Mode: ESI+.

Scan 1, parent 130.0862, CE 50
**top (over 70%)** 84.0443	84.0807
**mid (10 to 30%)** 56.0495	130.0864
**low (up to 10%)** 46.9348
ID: Ion formula C6H12NO2+; adduct and structure open. May be an in-source fragment. Confidence 1.00. RT = 12.6 min.
Assigned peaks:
  130.0864 C6H12NO2+ (precursor)
  84.0807 C5H10N+
  84.0443 C4H6NO+
  56.0495 C3H6N+

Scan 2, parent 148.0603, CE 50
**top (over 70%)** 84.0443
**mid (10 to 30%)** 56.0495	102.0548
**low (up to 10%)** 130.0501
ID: glutamic acid, NC(CCC(=O)O)C(=O)O; C5H9NO4, [M+H]+. No standard was run. Class: Carboxylic acids and derivatives. Confidence 0.93. RT = 12.7 min.
Structure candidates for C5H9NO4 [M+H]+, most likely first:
  glutamic acid, NC(CCC(=O)O)C(=O)O: 93%
  not listed: 7%
Assigned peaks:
  130.0501 C5H8NO3+
  102.0548 C4H8NO2+
  84.0443 C4H6NO+
  56.0495 C3H6N+

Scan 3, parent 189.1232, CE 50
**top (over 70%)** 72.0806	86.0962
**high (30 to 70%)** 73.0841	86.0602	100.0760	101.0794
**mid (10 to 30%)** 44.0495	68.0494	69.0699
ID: Ion formula C8H17N2O3+; adduct and structure open. Class: Carboxylic acids and derivatives. May be an in-source fragment. Confidence 1.00. RT = 12.7 min.
Assigned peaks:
  100.0760 C5H10NO+
  86.0962 C5H12N+
  86.0602 C4H8NO+
  72.0806 C4H10N+
  69.0699 C5H9+
  68.0494 C4H6N+
  44.0495 C2H6N+

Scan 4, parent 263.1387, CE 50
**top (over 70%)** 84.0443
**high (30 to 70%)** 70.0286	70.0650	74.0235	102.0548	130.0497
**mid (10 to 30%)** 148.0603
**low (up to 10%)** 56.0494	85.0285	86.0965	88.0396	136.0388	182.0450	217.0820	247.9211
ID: Ion formula C14H19N2O3+; adduct and structure open. May be an in-source fragment. Confidence 0.95. RT = 12.6 min.
Assigned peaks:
  130.0497 C5H8NO3+
  102.0548 C4H8NO2+
  88.0396 C3H6NO2+
  84.0443 C4H6NO+
  74.0235 C2H4NO2+
  70.0650 C4H8N+
  70.0286 C3H4NO+
  56.0494 C3H6N+

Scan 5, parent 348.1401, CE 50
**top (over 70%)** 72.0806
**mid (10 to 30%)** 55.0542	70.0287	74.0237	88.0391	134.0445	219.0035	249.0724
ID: Likely formula C13H21N3O8 ([M+H]+, ion C13H22N3O8+). Confidence 1.00. RT = 12.7 min.
Structure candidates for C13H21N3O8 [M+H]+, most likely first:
  Val-Asp-Asp, CC(C)C(N)C(=O)NC(CC(=O)O)C(=O)NC(CC(=O)O)C(=O)O: 30%
  CC(C)C(N)C(=O)NC(CC(=O)NC(CC(=O)O)C(=O)O)C(=O)O (in silico): 4%
  not listed: 66%
Assigned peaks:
  249.0724 C8H13N2O7+
  134.0445 C4H8NO4+
  88.0391 C3H6NO2+
  74.0237 C2H4NO2+
  72.0806 C4H10N+
  70.0287 C3H4NO+
  55.0542 C4H7+

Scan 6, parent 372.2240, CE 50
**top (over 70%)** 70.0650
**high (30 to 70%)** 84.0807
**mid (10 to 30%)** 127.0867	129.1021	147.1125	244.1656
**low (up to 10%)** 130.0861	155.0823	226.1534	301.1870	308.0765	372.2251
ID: Likely formula C16H29N5O5 ([M+H]+, ion C16H30N5O5+). Confidence 1.00. RT = 12.7 min.
Structure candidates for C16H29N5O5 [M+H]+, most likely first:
  CC(N)C(=O)NCC(=O)N1CCCC1C(=O)NC(CCCCN)C(=O)O (in silico): 23%
  not listed: 77%
Assigned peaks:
  372.2251 C16H30N5O5+ (precursor)
  301.1870 C13H25N4O4+
  244.1656 C11H22N3O3+
  147.1125 C6H15N2O2+
  130.0861 C6H12NO2+
  129.1021 C6H13N2O+
  127.0867 C6H11N2O+
  84.0807 C5H10N+
  70.0650 C4H8N+

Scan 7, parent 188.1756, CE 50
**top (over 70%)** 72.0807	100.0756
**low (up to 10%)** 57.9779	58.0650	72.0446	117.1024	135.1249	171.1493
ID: Formula C9H21N3O, ion [M+H]+. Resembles N1-Acetylspermidine (CC(=O)NCCCNCCCCN) but not peak for peak; possibly an isomer. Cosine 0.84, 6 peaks. RT = 12.7 min.
Assigned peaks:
  171.1493 C9H19N2O+
  117.1024 C5H13N2O+
  100.0756 C5H10NO+
  72.0807 C4H10N+
  72.0446 C3H6NO+
  58.0650 C3H8N+

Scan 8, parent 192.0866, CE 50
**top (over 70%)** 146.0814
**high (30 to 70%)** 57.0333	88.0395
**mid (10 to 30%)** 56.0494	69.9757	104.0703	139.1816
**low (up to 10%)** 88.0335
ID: Likely formula C7H13NO5 ([M+H]+, ion C7H14NO5+). Class: Carboxylic acids and derivatives. Confidence 0.96. RT = 12.7 min.
Structure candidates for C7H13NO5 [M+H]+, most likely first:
  CC1(C(=O)O)NC(CO)(CO)CO1: 34%
  not listed: 66%
Assigned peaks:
  146.0814 C6H12NO3+
  104.0703 C4H10NO2+
  88.0395 C3H6NO2+
  57.0333 C3H5O+
  56.0494 C3H6N+

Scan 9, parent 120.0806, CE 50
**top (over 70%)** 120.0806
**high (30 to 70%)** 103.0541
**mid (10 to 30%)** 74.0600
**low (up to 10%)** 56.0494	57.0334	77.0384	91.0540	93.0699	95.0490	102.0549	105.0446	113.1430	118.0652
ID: Ion formula C8H10N+; adduct and structure open. May be an in-source fragment. Confidence 1.00. RT = 12.7 min.
Assigned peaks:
  120.0806 C8H10N+ (precursor)
  103.0541 C8H7+
  93.0699 C7H9+
  91.0540 C7H7+
  77.0384 C6H5+
  56.0494 C3H6N+

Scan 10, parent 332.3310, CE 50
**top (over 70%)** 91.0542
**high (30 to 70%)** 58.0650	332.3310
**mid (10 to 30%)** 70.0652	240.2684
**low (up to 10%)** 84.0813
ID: Ion formula C23H42N+; adduct and structure open. Confidence 1.00. RT = 12.7 min.
Assigned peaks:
  332.3310 C23H42N+ (precursor)
  240.2684 C16H34N+
  91.0542 C7H7+
  84.0813 C5H10N+
  70.0652 C4H8N+
  58.0650 C3H8N+

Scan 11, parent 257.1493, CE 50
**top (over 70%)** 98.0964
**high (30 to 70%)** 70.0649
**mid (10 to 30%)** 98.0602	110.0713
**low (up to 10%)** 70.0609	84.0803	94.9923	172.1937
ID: Likely formula C12H20N2O4 ([M+H]+, ion C12H21N2O4+). Class: Carboxylic acids and derivatives. Confidence 0.71. RT = 12.7 min.
Structure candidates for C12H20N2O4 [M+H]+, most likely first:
  CCC(C)C(NC(=O)CN1CCCC1=O)C(=O)O: 10%
  CC(C)CC(NC(=O)C1CCCN1C=O)C(=O)O (in silico): 6%
  CCC(C)C(NC(=O)C1CCCN1C=O)C(=O)O (in silico): 5%
  CC(C)CC(NC(=O)CN1CCCC1=O)C(=O)O: 3%
  not listed: 76%
Assigned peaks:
  98.0964 C6H12N+
  98.0602 C5H8NO+
  84.0803 C5H10N+
  70.0649 C4H8N+

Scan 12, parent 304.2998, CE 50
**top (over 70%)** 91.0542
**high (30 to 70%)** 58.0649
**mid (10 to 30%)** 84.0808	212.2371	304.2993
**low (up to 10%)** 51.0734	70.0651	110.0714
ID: Ion formula C21H38N+; adduct and structure open. Confidence 1.00. RT = 12.7 min.
Assigned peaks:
  304.2993 C21H38N+ (precursor)
  212.2371 C14H30N+
  91.0542 C7H7+
  84.0808 C5H10N+
  70.0651 C4H8N+
  58.0649 C3H8N+

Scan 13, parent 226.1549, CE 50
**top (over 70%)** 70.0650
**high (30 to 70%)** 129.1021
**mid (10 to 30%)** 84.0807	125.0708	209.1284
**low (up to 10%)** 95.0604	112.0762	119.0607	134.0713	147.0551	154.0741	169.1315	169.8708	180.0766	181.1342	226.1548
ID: Ion formula C11H20N3O2+; adduct and structure open. Confidence 1.00. RT = 12.7 min.
Assigned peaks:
  226.1548 C11H20N3O2+ (precursor)
  209.1284 C11H17N2O2+
  129.1021 C6H13N2O+
  125.0708 C6H9N2O+
  84.0807 C5H10N+
  70.0650 C4H8N+

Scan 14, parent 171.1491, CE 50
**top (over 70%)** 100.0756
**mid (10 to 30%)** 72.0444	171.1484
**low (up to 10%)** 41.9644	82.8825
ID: Likely formula C9H18N2O ([M+H]+, ion C9H19N2O+). Confidence 0.92. RT = 12.7 min.
Assigned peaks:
  171.1484 C9H19N2O+ (precursor)
  100.0756 C5H10NO+
  72.0444 C3H6NO+

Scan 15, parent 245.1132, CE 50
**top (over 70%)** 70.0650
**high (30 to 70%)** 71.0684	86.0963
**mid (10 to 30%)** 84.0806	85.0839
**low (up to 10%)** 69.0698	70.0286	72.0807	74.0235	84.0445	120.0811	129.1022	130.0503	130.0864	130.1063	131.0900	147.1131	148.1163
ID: Likely formula C10H16N2O5 ([M+H]+, ion C10H17N2O5+). Confidence 0.98. RT = 12.7 min.
Structure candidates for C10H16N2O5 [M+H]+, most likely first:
  Prolylglutamic acid, O=C(O)CCC(NC(=O)C1CCCN1)C(=O)O: 44%
  not listed: 56%
Assigned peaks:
  130.0864 C6H12NO2+
  86.0963 C5H12N+
  84.0806 C5H10N+
  84.0445 C4H6NO+
  70.0650 C4H8N+

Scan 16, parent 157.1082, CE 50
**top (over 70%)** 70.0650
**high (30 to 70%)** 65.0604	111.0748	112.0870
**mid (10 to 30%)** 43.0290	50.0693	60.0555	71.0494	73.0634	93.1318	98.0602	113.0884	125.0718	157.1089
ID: Ion formula C6H13N4O+; adduct and structure open. Confidence 1.00. RT = 12.7 min.
Structure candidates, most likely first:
  Arginine, NC(N)=NCCCC(N)C(=O)O as [M+H-H2O]+: 30%
  2-(2-oxopiperidin-3-yl)guanidine, NC(N)=NC1CCCNC1=O as [M+H]+: 6%
  3-amino-2-oxopiperidine-1-carboximidamide, N=C(N)N1CCCC(N)C1=O as [M+H]+: 6%
  not listed: 58%
Assigned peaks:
  157.1089 C6H13N4O+ (precursor)
  112.0870 C5H10N3+
  98.0602 C5H8NO+
  71.0494 C4H7O+
  70.0650 C4H8N+

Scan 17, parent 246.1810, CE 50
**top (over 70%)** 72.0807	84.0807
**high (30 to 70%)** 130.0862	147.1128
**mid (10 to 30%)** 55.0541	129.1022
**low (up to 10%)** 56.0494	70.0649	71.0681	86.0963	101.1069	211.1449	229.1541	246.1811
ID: Likely formula C11H23N3O3 ([M+H]+, ion C11H24N3O3+). Class: Carboxylic acids and derivatives. Confidence 0.99. RT = 12.7 min.
Structure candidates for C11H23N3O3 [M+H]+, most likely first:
  Valyllysine, CC(C)C(N)C(=O)NC(CCCCN)C(=O)O: 30%
  not listed: 70%
Assigned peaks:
  246.1811 C11H24N3O3+ (precursor)
  147.1128 C6H15N2O2+
  130.0862 C6H12NO2+
  129.1022 C6H13N2O+
  84.0807 C5H10N+
  72.0807 C4H10N+
  70.0649 C4H8N+
  55.0541 C4H7+

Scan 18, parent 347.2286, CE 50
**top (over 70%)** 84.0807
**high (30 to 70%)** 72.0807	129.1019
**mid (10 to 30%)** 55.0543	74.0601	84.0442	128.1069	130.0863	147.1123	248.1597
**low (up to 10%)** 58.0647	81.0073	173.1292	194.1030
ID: Likely formula C15H30N4O5 ([M+H]+, ion C15H31N4O5+). Class: Polypeptides. Confidence 0.98. RT = 12.7 min.
Structure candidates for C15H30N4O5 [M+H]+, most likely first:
  threonylvalyllysine, CC(C)C(NC(=O)C(N)C(C)O)C(=O)NC(CCCCN)C(=O)O: 49%
  not listed: 51%
Assigned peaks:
  248.1597 C10H22N3O4+
  194.1030 C7H16NO5+
  173.1292 C8H17N2O2+
  147.1123 C6H15N2O2+
  130.0863 C6H12NO2+
  129.1019 C6H13N2O+
  128.1069 C7H14NO+
  84.0807 C5H10N+
  84.0442 C4H6NO+
  81.0073 C3HN2O+
  74.0601 C3H8NO+
  72.0807 C4H10N+
  58.0647 C3H8N+
  55.0543 C4H7+

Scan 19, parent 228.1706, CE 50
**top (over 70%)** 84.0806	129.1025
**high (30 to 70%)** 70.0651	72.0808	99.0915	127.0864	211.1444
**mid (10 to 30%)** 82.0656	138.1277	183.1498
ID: Ion formula C11H22N3O2+; adduct and structure open. Class: Carboxylic acids and derivatives. Confidence 0.98. RT = 12.7 min.
Assigned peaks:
  211.1444 C11H19N2O2+
  183.1498 C10H19N2O+
  138.1277 C9H16N+
  129.1025 C6H13N2O+
  127.0864 C6H11N2O+
  99.0915 C5H11N2+
  84.0806 C5H10N+
  82.0656 C5H8N+
  72.0808 C4H10N+
  70.0651 C4H8N+

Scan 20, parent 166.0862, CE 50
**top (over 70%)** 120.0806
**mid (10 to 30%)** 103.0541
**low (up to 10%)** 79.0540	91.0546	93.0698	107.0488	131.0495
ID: Level 2: Phenylalanine | C9H11NO2 | [M+H]+ | NC(Cc1ccccc1)C(=O)O Regioisomers cannot be ruled out by MS2. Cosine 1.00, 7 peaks. RT = 12.7 min.
Assigned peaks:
  131.0495 C9H7O+
  120.0806 C8H10N+
  107.0488 C7H7O+
  103.0541 C8H7+
  93.0698 C7H9+
  91.0546 C7H7+
  79.0540 C6H7+

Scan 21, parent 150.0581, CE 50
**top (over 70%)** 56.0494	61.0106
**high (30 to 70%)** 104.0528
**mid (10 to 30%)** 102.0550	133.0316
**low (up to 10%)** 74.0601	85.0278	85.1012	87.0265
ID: Neutral formula C5H11NO2S ([M+H]+); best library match Methionine, SMILES CSCCC(N)C(=O)O. Stereochemistry is not determined. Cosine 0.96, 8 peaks. RT = 12.7 min.
Assigned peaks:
  133.0316 C5H9O2S+
  104.0528 C4H10NS+
  102.0550 C4H8NO2+
  87.0265 C4H7S+
  85.0278 C4H5O2+
  74.0601 C3H8NO+
  61.0106 C2H5S+
  56.0494 C3H6N+

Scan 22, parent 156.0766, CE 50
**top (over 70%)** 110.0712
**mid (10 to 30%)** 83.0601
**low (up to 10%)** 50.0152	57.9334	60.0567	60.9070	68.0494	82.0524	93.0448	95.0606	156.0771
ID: Putatively histidine (C6H9N3O2, [M+H]+): OC(=O)C(N)Cc1cnc[nH]1 Stereochemistry is not determined. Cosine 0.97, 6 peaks. RT = 12.7 min.
Assigned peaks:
  156.0771 C6H10N3O2+ (precursor)
  110.0712 C5H8N3+ histidine immonium
  95.0606 C5H7N2+
  93.0448 C5H5N2+
  83.0601 C4H7N2+
  68.0494 C4H6N+

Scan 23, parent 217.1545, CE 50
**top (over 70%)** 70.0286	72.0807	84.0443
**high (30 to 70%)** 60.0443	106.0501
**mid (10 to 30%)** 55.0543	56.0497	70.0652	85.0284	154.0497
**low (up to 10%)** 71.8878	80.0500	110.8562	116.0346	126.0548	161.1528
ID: Likely formula C10H20N2O3 ([M+H]+, ion C10H21N2O3+). Confidence 0.91. RT = 12.7 min.
Assigned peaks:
  161.1528 C9H21O2+
  116.0346 C4H6NO3+
  106.0501 C3H8NO3+
  85.0284 C4H5O2+
  84.0443 C4H6NO+
  80.0500 C5H6N+
  72.0807 C4H10N+
  70.0652 C4H8N+
  70.0286 C3H4NO+
  60.0443 C2H6NO+
  56.0497 C3H6N+
  55.0543 C4H7+

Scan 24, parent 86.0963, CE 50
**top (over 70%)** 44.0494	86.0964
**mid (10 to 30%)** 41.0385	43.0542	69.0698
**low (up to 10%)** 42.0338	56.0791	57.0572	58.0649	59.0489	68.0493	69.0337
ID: Ion formula C5H12N+; adduct and structure open. May be an in-source fragment. Confidence 1.00. RT = 12.7 min.
Assigned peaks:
  86.0964 C5H12N+ (precursor)
  69.0698 C5H9+
  44.0494 C2H6N+
  43.0542 C3H7+
  42.0338 C2H4N+
  41.0385 C3H5+

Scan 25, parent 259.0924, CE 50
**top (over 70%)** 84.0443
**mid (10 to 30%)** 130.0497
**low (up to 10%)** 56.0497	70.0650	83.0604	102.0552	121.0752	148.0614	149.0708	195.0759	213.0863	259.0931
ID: Ion formula C10H15N2O6+; adduct and structure open. Confidence 1.00. RT = 12.7 min.
Assigned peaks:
  259.0931 C10H15N2O6+ (precursor)
  213.0863 C9H13N2O4+
  195.0759 C9H11N2O3+
  149.0708 C8H9N2O+
  130.0497 C5H8NO3+
  121.0752 C7H9N2+
  102.0552 C4H8NO2+
  84.0443 C4H6NO+
  56.0497 C3H6N+

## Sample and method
Species: Escherichia coli
Acquired on: Thermo Orbitrap Exploris 240
Sample metadata: time: 2 h; strain: clinical isolate; material: culture supernatant; dose: 4x MIC; sample source: E coli bacteria medium supernatant; timepoint: 2h
Study: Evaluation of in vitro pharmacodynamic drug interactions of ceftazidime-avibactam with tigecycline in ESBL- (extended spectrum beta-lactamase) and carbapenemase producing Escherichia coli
